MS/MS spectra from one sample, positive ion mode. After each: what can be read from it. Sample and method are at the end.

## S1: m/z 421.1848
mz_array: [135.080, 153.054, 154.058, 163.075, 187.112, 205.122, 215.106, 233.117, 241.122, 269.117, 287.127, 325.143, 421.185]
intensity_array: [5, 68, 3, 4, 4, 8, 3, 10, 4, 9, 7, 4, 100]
annotation: ["C9H11O+", "C8H9O3+", null, "C10H11O2+", "C13H15O+", "C13H17O2+", "C14H15O2+", "C14H17O3+", "C16H17O2+", "C17H17O3+", "C17H19O4+", "C20H21O4+ (C2H8O4 lost)", "precursor"]
Likely formula C22H28O8 ([M+H]+, ion C22H29O8+). (p = 0.98). RT 259 s.
Ranked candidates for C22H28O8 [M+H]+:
- Emerone A, Cc1oc(=O)c2c(c1C)OC1(C)C(O)C(=O)C3(O)C(C)(C)C(=O)CC3(O)C(C)C1C2: 0.08
- Aspertetranone C, Cc1oc(=O)c2c(c1C)OC1(C)C(C2)C(C)C2(O)CC(=O)C(C)(C)C(=O)C2(O)C1O: 0.07
- none of these: 0.85

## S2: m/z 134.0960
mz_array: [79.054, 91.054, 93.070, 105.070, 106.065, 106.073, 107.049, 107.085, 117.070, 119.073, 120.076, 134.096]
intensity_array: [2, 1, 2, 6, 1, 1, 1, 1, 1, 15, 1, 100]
annotation: ["C6H7+ (C3H5N lost)", "C7H7+ (C2H5N lost)", "C7H9+ (C2H3N lost)", "C8H9+ (CH3N lost)", "C7H8N+ (C2H4 lost)", null, null, "C8H11+ (HCN lost)", "C9H9+ (NH3 lost)", "C8H9N+•", null, "precursor"]
Ion formula C9H12N+; adduct and structure open. (p = 1.00). RT 265 s.

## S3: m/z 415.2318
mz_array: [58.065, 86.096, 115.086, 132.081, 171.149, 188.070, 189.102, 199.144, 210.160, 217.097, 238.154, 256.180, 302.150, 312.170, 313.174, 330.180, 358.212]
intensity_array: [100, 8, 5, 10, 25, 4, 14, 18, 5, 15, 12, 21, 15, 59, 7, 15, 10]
annotation: ["C3H8N+", "C5H12N+", "C5H11N2O+", "C9H10N+", "C9H19N2O+", "C11H10NO2+", "C11H13N2O+", "C10H19N2O2+", "C11H20N3O+", "C12H13N2O2+", "C12H20N3O2+", "C16H22N3+", "C16H20N3O3+", "C18H22N3O2+", null, "C18H24N3O3+ (C4H7NO lost)", "C20H28N3O3+ (C2H3NO lost)"]
[M+H]+ of Tentoxin (C22H30N4O4); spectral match. CC(C)CC1NC(=O)C(C)N(C)C(=O)CNC(=O)C(=Cc2ccccc2)N(C)C1=O Isomers are not excluded. Belongs to Organic acids and derivatives > Carboxylic acids and derivatives. RT 276 s.

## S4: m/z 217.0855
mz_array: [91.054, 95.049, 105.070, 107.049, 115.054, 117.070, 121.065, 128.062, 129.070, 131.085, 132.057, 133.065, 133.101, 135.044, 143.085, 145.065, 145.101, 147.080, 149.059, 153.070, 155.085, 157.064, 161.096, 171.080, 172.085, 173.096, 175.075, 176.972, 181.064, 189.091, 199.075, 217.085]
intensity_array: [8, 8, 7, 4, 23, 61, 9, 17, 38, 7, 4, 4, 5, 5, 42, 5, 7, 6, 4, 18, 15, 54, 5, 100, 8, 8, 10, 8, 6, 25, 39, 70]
annotation: ["C7H7+", "C6H7O+", "C8H9+", "C7H7O+", "C9H7+", "C9H9+", "C8H9O+ (C5H4O2 lost)", "C10H8+•", "C10H9+ (C3H4O3 lost)", "C10H11+ (C3H2O3 lost)", null, "C9H9O+ (C4H4O2 lost)", "C10H13+ (C3O3 lost)", "C8H7O2+ (C5H6O lost)", "C11H11+ (C2H2O3 lost)", "C10H9O+ (C3H4O2 lost)", "C11H13+ (C2O3 lost)", "C10H11O+ (C3H2O2 lost)", "C9H9O2+ (C4H4O lost)", "C12H9+ (CH2O2 + H2O lost)", "C12H11+ (CH2O3 lost)", "C11H9O+ (C2H4O2 lost)", "C11H13O+ (C2O2 lost)", "C12H11O+ (CH2O2 lost)", null, "C12H13O+ (CO2 lost)", "C11H11O2+ (C2H2O lost)", null, "C13H9O+ (2 H2O lost)", "C12H13O2+ (CO lost)", "C13H11O2+ (H2O lost)", "precursor"]
Ion formula C13H13O3+; adduct and structure open. (p = 1.00). RT 265 s.

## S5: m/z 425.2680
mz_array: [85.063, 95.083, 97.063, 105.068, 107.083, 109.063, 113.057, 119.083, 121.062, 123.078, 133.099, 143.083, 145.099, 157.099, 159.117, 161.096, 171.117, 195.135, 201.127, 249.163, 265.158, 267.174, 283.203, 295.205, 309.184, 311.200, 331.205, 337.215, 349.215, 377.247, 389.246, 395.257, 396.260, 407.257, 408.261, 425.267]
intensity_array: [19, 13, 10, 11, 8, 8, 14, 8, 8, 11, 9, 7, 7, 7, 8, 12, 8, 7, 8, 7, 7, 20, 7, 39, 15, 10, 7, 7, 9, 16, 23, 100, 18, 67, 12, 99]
annotation: [null, null, null, null, null, null, null, null, null, null, null, null, null, null, "C12H15+", "C11H13O+", "C13H15+", null, "C14H17O+", "C19H21+", "C19H21O+", "C19H23O+", null, "C21H27O+", "C21H25O2+", "C21H27O2+", "C24H27O+ (C3H10O3 lost)", "C23H29O2+ (C4H8O2 lost)", "C24H29O2+ (C3H8O2 lost)", "C26H33O2+ (CH4O2 lost)", "C27H33O2+ (2 H2O lost)", "C26H35O3+ (CH2O lost)", null, "C27H35O3+ (H2O lost)", null, "precursor"]
Ion formula C27H37O4+; adduct and structure open. (p = 0.96). RT 267 s.

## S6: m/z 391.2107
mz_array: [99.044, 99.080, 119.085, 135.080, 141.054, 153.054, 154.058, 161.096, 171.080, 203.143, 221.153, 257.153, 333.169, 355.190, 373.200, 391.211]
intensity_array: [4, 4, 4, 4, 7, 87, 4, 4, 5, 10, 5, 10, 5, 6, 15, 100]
annotation: ["C5H7O2+", "C6H11O+", "C9H11+", "C9H11O+", "C7H9O3+", "C8H9O3+", null, "C11H13O+", "C12H11O+", "C14H19O+", "C14H21O2+", "C17H21O2+", "C19H25O5+ (C3H6O lost)", "C22H27O4+ (2 H2O lost)", "C22H29O5+ (H2O lost)", "precursor"]
Ion formula C22H31O6+; adduct and structure open. (p = 1.00). RT 278 s.

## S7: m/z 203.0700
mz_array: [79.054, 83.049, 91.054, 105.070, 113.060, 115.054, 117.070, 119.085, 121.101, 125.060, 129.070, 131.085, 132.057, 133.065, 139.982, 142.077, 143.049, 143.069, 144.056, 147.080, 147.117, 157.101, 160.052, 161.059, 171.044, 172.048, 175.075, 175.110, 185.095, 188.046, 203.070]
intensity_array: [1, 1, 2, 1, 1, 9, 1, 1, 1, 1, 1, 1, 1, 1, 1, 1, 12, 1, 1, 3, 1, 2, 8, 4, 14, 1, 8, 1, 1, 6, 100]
annotation: ["C6H7+", "C5H7O+", "C7H7+", "C8H9+ (C4H2O3 lost)", null, "C9H7+ (C3H4O3 lost)", "C9H9+ (C3H2O3 lost)", "C9H11+ (C3O3 lost)", null, null, "C10H9+ (C2H2O3 lost)", "C10H11+ (C2O3 lost)", null, "C9H9O+ (C3H2O2 lost)", null, null, "C10H7O+ (C2H4O2 lost)", null, null, "C10H11O+ (C2O2 lost)", null, null, "C10H8O2+•", "C10H9O2+ (C2H2O lost)", "C11H7O2+ (CH4O lost)", null, "C11H11O2+ (CO lost)", null, null, "C11H8O3+•", "precursor"]
Ion formula C12H11O3+; adduct and structure open. (p = 1.00). RT 263 s.

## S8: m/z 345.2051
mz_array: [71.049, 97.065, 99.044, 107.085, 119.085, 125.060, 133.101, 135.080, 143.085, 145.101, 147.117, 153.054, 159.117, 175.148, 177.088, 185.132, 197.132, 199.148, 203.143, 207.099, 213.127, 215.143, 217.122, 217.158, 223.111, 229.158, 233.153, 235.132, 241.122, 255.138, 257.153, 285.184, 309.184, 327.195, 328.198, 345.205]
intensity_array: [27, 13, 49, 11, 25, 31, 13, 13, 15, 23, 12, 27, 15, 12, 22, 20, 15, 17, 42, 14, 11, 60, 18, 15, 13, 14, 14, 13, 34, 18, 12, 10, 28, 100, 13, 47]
annotation: ["C4H7O+", "C6H9O+", "C5H7O2+", "C8H11+", "C9H11+", "C7H9O2+", "C10H13+", "C9H11O+", "C11H11+", "C11H13+", "C11H15+", "C8H9O3+", "C12H15+", "C13H19+", null, "C14H17+", "C15H17+", "C15H19+", "C14H19O+", null, "C15H17O+", "C15H19O+", "C14H17O2+", "C15H21O+", null, "C16H21O+", "C15H21O2+", "C14H19O3+", "C16H17O2+", "C17H19O2+ (C4H10O2 lost)", "C17H21O2+ (C4H8O2 lost)", "C19H25O2+ (C2H4O2 lost)", "C21H25O2+ (2 H2O lost)", "C21H27O3+ (H2O lost)", null, "precursor"]
Ion formula C21H29O4+; adduct and structure open. (p = 1.00). RT 279 s.

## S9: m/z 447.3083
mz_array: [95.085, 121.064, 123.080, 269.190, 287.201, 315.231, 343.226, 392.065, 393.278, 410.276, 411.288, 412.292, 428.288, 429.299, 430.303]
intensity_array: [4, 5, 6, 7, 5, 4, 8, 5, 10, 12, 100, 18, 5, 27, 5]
annotation: ["C7H11+", "C8H9O+", "C8H11O+", "C19H25O+", "C19H27O2+", "C21H31O2+", "C22H31O3+", null, "C27H37O2+ (3 H2O lost)", null, "C27H39O3+ (2 H2O lost)", null, null, "C27H41O4+ (H2O lost)", null]
Ion formula C27H43O5+; adduct and structure open. (p = 1.00). RT 283 s.

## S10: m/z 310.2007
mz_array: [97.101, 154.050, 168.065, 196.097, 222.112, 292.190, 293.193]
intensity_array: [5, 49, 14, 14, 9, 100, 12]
annotation: ["C7H13+", "C7H8NO3+", "C8H10NO3+", "C10H14NO3+", "C12H16NO3+ (C5H12O lost)", "C17H26NO3+ (H2O lost)", null]
Likely formula C17H27NO4 ([M+H]+, ion C17H28NO4+). (p = 0.99). RT 259 s.
Ranked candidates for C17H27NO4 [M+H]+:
- COn1ccc(O)c(C2C(C)CC(C)CC(C)(O)C2C)c1=O: 0.49
- CCC1C(c2c(O)ccn(O)c2=O)C(C)CC(C)CC1(C)O (in silico): 0.03
- none of these: 0.48

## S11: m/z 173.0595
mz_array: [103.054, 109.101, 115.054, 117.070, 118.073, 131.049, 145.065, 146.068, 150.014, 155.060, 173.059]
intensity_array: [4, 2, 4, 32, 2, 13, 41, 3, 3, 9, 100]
annotation: ["C8H7+ (C3H2O2 lost)", null, "C9H7+ (C2H2O2 lost)", "C9H9+ (C2O2 lost)", null, "C9H7O+ (C2H2O lost)", "C10H9O+ (CO lost)", null, null, null, "precursor"]
Ion formula C11H9O2+; adduct and structure open. (p = 1.00). RT 259 s.

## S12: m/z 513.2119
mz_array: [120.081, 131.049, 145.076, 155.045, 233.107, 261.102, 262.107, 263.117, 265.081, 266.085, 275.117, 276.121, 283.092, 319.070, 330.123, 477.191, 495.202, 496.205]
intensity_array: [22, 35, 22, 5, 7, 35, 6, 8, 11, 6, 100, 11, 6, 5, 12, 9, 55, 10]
annotation: ["C8H10N+", "C9H7O+", "C9H9N2+", "C6H7N2O3+", "C16H13N2+", "C17H13N2O+", null, "C17H15N2O+", "C12H13N2O5+", null, "C18H15N2O+", null, null, "C18H11N2O4+", "C20H16N3O2+", "C29H25N4O3+ (2 H2O lost)", "C29H27N4O4+ (H2O lost)", null]
Likely formula C29H28N4O5 ([M+H]+, ion C29H29N4O5+). Class: Carboxylic acids and derivatives. (p = 0.98). RT 281 s.

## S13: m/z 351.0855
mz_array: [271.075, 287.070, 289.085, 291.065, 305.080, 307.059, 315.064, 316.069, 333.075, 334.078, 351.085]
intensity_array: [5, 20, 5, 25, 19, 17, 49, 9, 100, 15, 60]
annotation: ["C19H11O2+ (CH4O4 lost)", "C19H11O3+ (CH2O2 + H2O lost)", "C19H13O3+ (CH2O3 lost)", "C18H11O4+ (C2H4O2 lost)", "C19H13O4+ (CH2O2 lost)", "C18H11O5+ (C2H4O lost)", "C20H11O4+ (2 H2O lost)", null, "C20H13O5+ (H2O lost)", null, "precursor"]
Ion formula C20H15O6+; adduct and structure open. (p = 1.00). RT 267 s.

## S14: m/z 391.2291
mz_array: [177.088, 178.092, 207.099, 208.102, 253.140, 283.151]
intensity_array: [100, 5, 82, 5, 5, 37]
annotation: ["C7H9N6+", null, "C8H11N6O+", null, null, null]
C15H30N6O6, seen as [M+H]+. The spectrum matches Hexa(methoxymethyl)melamine, COCN(COC)c1nc(N(COC)COC)nc(N(COC)COC)n1 (MSI level 2). Class: Organic nitrogen compounds > Organonitrogen compounds. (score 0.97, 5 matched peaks). RT 261 s.

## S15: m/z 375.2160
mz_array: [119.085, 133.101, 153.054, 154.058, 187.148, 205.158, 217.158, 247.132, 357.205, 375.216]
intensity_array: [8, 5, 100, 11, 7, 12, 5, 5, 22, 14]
annotation: ["C9H11+", "C10H13+", "C8H9O3+", null, "C14H19+", "C14H21O+", "C15H21O+", "C15H19O3+", "C22H29O4+ (H2O lost)", "precursor"]
Ion formula C22H31O5+; adduct and structure open. (p = 1.00). RT 279 s.

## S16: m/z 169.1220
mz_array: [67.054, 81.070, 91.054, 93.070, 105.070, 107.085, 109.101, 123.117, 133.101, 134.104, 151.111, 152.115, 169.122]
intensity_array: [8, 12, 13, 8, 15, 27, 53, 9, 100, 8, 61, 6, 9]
annotation: ["C5H7+", "C6H9+ (C4H8O2 lost)", "C7H7+ (C3H10O2 lost)", "C7H9+ (C3H8O2 lost)", "C8H9+ (C2H8O2 lost)", "C8H11+ (C2H6O2 lost)", "C8H13+ (C2H4O2 lost)", "C9H15+ (CH2O2 lost)", "C10H13+ (2 H2O lost)", null, "C10H15O+ (H2O lost)", null, "precursor"]
Ion formula C10H17O2+; adduct and structure open. Class: Lactones. (p = 1.00). RT 273 s.

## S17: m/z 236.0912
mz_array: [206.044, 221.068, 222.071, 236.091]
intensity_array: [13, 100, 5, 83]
annotation: ["C10H8NO4+ (C2H6 lost)", "C11H11NO4+•", null, "precursor"]
Likely formula C12H13NO4 ([M+H]+, ion C12H14NO4+). (p = 0.75). RT 274 s.
Ranked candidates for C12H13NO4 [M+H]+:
- 3,6,8-trimethoxy-2-oxidoisoquinolin-2-ium, COc1cc(OC)c2c[n+]([O-])c(OC)cc2c1: 0.20
- 4,5,8-trimethoxy-1-oxidoquinolin-1-ium, COc1ccc(OC)c2c1c(OC)cc[n+]2[O-]: 0.05
- 4,6,8-trimethoxy-1H-quinolin-2-one, COc1cc(OC)c2nc(O)cc(OC)c2c1: 0.05
- 4-hydroxy-3,8-dimethoxy-1-methyl-1,2-dihydroquinolin-2-one, COc1c(O)c2cccc(OC)c2n(C)c1=O: 0.05
- none of these: 0.65

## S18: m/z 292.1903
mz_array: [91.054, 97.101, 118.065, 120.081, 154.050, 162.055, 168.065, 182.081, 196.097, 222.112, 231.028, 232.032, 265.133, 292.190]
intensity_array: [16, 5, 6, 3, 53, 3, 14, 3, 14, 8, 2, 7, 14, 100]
annotation: ["C7H7+", "C7H13+", "C8H8N+", "C8H10N+", "C7H8NO3+", "C9H8NO2+", "C8H10NO3+", "C9H12NO3+", "C10H14NO3+ (C7H12 lost)", "C12H16NO3+ (C5H10 lost)", null, null, null, "precursor"]
Ion formula C17H26NO3+; adduct and structure open. (p = 1.00). RT 260 s.

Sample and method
Organism listed for the study: Alternaria
Mass spectrometer: Q Exactive
Sample: material: fungal culture extract; method: C18 reverse phase, positive ESI, Q Exactive; time: 3 weeks; extract: ethyl acetate
Project: Chemical and Genetic Fungal Diversity
